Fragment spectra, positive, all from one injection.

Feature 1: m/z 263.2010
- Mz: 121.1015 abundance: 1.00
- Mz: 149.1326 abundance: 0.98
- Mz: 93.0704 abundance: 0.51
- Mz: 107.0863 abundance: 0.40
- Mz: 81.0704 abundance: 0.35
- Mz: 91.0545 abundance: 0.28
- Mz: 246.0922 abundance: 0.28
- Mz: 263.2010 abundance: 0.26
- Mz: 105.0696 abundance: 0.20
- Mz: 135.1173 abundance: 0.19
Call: Peaks explained: 149.1326 C11H17+, 121.1015 C9H13+, 93.0704 C7H9+. Ion formula C17H27O2+; adduct and structure open. Elutes at 523 s.

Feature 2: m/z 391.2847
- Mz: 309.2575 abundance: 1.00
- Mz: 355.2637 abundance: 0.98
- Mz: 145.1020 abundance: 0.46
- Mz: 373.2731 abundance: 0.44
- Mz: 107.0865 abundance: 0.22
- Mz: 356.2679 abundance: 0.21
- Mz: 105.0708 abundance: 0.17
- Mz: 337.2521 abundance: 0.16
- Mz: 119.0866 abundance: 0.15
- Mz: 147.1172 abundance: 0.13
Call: Level 2: 12-Ketolithocholic acid | C24H38O4 | [M+H]+ | CC(CCC(=O)O)C1CCC2C3CCC4CC(O)CCC4(C)C3CC(=O)C12C. Compound class: Lipids and lipid-like molecules > Steroids and steroid derivatives. Elutes at 524 s.

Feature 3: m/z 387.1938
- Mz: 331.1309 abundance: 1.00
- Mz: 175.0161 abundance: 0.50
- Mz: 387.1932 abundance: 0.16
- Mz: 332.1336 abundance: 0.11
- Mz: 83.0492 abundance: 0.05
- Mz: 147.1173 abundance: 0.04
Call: Not annotated. Elutes at 527 s.

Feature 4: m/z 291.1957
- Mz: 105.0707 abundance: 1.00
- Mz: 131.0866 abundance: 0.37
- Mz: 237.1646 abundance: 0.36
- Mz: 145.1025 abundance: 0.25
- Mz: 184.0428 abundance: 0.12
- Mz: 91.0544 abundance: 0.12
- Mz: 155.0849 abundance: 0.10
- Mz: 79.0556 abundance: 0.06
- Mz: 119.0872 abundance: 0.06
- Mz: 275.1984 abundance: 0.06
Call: Fragment formulas: 237.1646 C18H21+, 145.1025 C11H13+, 131.0866 C10H11+, 105.0707 C8H9+, 91.0544 C7H7+. Ion formula C18H27O3+; adduct and structure open. Elutes at 528 s.
Possible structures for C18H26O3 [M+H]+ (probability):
  oxabolone, CC12CCC3C4CCC(=O)C(O)=C4CCC3C1CCC2O 7%
  CC12CCC3C4CCC(=O)C(=O)C4CCC3C1CCC2O 3%
  something else 90%

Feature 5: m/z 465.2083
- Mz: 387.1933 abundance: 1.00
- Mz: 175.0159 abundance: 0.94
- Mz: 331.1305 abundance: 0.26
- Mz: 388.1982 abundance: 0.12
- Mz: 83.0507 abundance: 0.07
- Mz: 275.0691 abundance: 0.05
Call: Unknown. Elutes at 528 s.

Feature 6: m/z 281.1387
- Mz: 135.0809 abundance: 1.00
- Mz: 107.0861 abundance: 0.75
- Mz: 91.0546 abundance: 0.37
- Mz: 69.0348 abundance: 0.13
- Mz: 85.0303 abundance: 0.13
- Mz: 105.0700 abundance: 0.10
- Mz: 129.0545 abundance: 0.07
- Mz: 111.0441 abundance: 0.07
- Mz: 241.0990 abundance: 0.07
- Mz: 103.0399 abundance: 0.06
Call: Main product ions: 135.0809 C9H11O+, 129.0545 C6H9O3+, 107.0861 C8H11+, 105.0700 C8H9+, 91.0546 C7H7+, 69.0348 C4H5O+. Ion formula C15H21O5+; adduct and structure open. Elutes at 530 s.

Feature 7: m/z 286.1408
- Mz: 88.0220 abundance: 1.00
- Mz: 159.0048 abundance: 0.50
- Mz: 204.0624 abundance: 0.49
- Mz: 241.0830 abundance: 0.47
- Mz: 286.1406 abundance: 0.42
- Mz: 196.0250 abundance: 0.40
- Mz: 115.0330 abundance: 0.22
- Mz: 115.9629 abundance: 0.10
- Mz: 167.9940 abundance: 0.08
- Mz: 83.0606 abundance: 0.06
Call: Fragments: 159.0048 C5H7N2S2+, 88.0220 C3H6NS+. C13H24N3S2+; most likely C13H23N3S2 as [M+H]+. No structure assigned. Elutes at 532 s.
Possible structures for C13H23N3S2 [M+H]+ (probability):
  CN(C)C(=S)C(=NC1CCCCC1)C(=S)N(C)C (in silico) 19%
  something else 81%

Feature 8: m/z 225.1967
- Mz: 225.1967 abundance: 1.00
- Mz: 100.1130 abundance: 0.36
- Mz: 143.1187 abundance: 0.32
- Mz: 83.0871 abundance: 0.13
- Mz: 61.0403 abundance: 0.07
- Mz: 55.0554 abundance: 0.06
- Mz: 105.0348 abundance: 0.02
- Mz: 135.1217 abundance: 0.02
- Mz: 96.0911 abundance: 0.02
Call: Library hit: Dicyclohexylurea; C13H24N2O; [M+H]+; O=C(NC1CCCCC1)NC1CCCCC1. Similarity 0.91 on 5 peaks. Elutes at 533 s.

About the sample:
Organism or sample type: Streptomyces sp. BRA-346
MS platform: ESI-qQTOF Impact II
This injection: medium: A1 medium; treatment: ampicillin; dose: 100 ug/ml
Project: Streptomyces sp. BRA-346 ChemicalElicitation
